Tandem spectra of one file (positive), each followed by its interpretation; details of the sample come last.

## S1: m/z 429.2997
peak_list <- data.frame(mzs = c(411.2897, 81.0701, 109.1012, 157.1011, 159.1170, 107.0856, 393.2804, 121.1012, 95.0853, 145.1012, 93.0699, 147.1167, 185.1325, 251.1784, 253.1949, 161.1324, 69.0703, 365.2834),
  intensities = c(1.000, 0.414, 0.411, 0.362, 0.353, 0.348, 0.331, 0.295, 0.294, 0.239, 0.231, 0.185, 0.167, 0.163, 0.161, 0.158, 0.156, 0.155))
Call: Level 3: related to the [M+H-H2O]+ ion of Gitoxigenin, CC12CCC(O)CC1CCC1C2CCC2(C)C(C3=CC(=O)OC3)C(O)CC12O, with +C4H8 (+56.0626 Da). (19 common, 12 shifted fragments) That gives C27H41O4+. Treat the relationship as a lead only. Eluted at 239 s.
Fragment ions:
81.0701 C6H9+
93.0699 C7H9+
95.0853 C7H11+
107.0856 C8H11+
109.1012 C8H13+
121.1012 C9H13+
145.1012 C11H13+
147.1167 C11H15+
157.1011 C12H13+
159.1170 C12H15+
161.1324 C12H17+
185.1325 C14H17+
251.1784 C19H23+
253.1949 C19H25+
365.2834 C26H37O+ loss of CH2O2 + H2O
393.2804 C27H37O2+ loss of 2 H2O
411.2897 C27H39O3+ loss of H2O

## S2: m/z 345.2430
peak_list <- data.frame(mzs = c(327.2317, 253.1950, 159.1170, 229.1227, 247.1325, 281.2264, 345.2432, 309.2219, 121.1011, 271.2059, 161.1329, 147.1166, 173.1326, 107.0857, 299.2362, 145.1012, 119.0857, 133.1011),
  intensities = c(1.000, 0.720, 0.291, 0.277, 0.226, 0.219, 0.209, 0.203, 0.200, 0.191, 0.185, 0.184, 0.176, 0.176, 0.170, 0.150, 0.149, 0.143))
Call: Composition C22H33O3+; not identified further. (p = 1.00). Eluted at 246 s.
Fragment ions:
107.0857 C8H11+
119.0857 C9H11+
121.1011 C9H13+
133.1011 C10H13+
145.1012 C11H13+
147.1166 C11H15+
159.1170 C12H15+
161.1329 C12H17+
173.1326 C13H17+
229.1227 C15H17O2+
247.1325 C15H19O3+ loss of C7H14
253.1950 C19H25+ loss of C3H8O3
271.2059 C19H27O+ loss of C3H6O2
281.2264 C21H29+ loss of CH2O2 + H2O
299.2362 C21H31O+ loss of CH2O2
309.2219 C22H29O+ loss of 2 H2O
327.2317 C22H31O2+ loss of H2O
345.2432 precursor

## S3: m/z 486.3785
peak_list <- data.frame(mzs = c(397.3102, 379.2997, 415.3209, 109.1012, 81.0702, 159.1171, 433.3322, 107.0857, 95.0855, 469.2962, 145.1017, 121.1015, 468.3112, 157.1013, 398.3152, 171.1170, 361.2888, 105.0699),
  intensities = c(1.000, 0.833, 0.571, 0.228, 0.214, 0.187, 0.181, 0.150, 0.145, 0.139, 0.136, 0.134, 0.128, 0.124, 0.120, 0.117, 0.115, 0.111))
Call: C27H52NO6+; most likely C27H48O6 as [M+NH4]+. No structure assigned. Class: Steroids and steroid derivatives. (p = 0.97). Eluted at 250 s.
Fragment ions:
81.0702 C6H9+
95.0855 C7H11+
105.0699 C8H9+
107.0857 C8H11+
109.1012 C8H13+
121.1015 C9H13+
145.1017 C11H13+
157.1013 C12H13+
159.1171 C12H15+
171.1170 C13H15+
397.3102 C27H41O2+ loss of H11NO4
415.3209 C27H43O3+ loss of H9NO3
433.3322 C27H45O4+ loss of 2 H2O + NH3

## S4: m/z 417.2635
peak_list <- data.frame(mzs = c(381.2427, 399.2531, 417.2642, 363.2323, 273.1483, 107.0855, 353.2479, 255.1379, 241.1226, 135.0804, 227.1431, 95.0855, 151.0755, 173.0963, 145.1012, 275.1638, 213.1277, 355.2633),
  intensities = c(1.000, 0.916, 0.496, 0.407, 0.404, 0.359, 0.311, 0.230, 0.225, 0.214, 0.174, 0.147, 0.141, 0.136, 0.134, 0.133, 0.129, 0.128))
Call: Composition C25H37O5+; not identified further. Class: Prenol lipids. (p = 1.00). Eluted at 253 s.
Fragment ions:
95.0855 C7H11+
107.0855 C8H11+
135.0804 C9H11O+
145.1012 C11H13+
151.0755 C9H11O2+
173.0963 C12H13O+
213.1277 C15H17O+
227.1431 C16H19O+
241.1226 C16H17O2+
255.1379 C17H19O2+
273.1483 C17H21O3+
275.1638 C17H23O3+
353.2479 C24H33O2+ loss of CH2O2 + H2O
355.2633 C24H35O2+ loss of CH2O3
363.2323 C25H31O2+ loss of 3 H2O
381.2427 C25H33O3+ loss of 2 H2O
399.2531 C25H35O4+ loss of H2O
417.2642 precursor

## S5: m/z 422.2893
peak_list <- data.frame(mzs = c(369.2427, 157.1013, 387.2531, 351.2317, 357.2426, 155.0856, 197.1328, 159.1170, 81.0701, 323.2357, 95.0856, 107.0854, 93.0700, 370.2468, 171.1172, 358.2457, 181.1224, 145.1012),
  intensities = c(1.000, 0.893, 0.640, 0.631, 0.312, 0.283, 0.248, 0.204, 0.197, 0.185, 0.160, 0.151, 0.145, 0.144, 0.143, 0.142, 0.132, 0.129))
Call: C24H40NO5+; most likely C24H36O5 as [M+NH4]+. No structure assigned. Class: Steroids and steroid derivatives. (p = 0.98). Eluted at 254 s.
Fragment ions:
81.0701 C6H9+
93.0700 C7H9+
95.0856 C7H11+
107.0854 C8H11+
145.1012 C11H13+
155.0856 C12H11+
157.1013 C12H13+
159.1170 C12H15+
171.1172 C13H15+
181.1224 C11H17O2+
197.1328 C15H17+
323.2357 C23H31O+ loss of CH9NO4
351.2317 C24H31O2+ loss of H9NO3
357.2426 C23H33O3+ loss of CH7NO2
369.2427 C24H33O3+ loss of 2 H2O + NH3
387.2531 C24H35O4+ loss of H2O + NH3

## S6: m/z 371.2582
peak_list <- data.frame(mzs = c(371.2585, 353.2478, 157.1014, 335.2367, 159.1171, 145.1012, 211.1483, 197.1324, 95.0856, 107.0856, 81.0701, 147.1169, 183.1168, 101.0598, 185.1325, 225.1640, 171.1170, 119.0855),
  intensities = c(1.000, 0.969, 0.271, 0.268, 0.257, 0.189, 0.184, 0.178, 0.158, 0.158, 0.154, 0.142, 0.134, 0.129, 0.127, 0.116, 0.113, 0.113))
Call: Composition C24H35O3+; not identified further. Class: Steroids and steroid derivatives. (p = 1.00). Eluted at 255 s.
Fragment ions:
81.0701 C6H9+
95.0856 C7H11+
101.0598 C5H9O2+
107.0856 C8H11+
119.0855 C9H11+
145.1012 C11H13+
147.1169 C11H15+
157.1014 C12H13+
159.1171 C12H15+
171.1170 C13H15+
183.1168 C14H15+
185.1325 C14H17+
197.1324 C15H17+
211.1483 C16H19+
225.1640 C17H21+
335.2367 C24H31O+ loss of 2 H2O
353.2478 C24H33O2+ loss of H2O
371.2585 precursor

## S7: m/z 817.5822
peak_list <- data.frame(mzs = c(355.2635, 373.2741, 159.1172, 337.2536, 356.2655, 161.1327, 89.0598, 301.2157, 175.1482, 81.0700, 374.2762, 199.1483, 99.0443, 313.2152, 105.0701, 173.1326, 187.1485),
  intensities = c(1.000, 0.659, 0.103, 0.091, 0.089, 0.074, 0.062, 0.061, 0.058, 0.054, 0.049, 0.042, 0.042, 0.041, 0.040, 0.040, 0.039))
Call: Composition C48H81O10+; not identified further. Class: Steroids and steroid derivatives. (p = 1.00). Eluted at 260 s.
Ranked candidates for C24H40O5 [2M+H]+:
cholic acid, CC(CCC(=O)O)C1CCC2C3C(O)CC4CC(O)CCC4(C)C3CC(O)C12C 0.30
not listed 0.70
Fragment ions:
81.0700 C6H9+
99.0443 C5H7O2+
105.0701 C8H9+
159.1172 C12H15+
161.1327 C12H17+
175.1482 C13H19+
199.1483 C15H19+
301.2157 C20H29O2+
313.2152 C21H29O2+
337.2536 C24H33O+
355.2635 C24H35O2+
373.2741 C24H37O3+

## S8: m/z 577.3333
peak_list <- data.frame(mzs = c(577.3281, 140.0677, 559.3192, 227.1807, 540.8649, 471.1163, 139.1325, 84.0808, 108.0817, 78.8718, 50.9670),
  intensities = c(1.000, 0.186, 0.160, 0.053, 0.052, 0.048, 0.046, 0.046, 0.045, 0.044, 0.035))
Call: Unknown. Eluted at 263 s.

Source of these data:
Source: Rattus norvegicus
MS platform: maXis
Material: feces
Method: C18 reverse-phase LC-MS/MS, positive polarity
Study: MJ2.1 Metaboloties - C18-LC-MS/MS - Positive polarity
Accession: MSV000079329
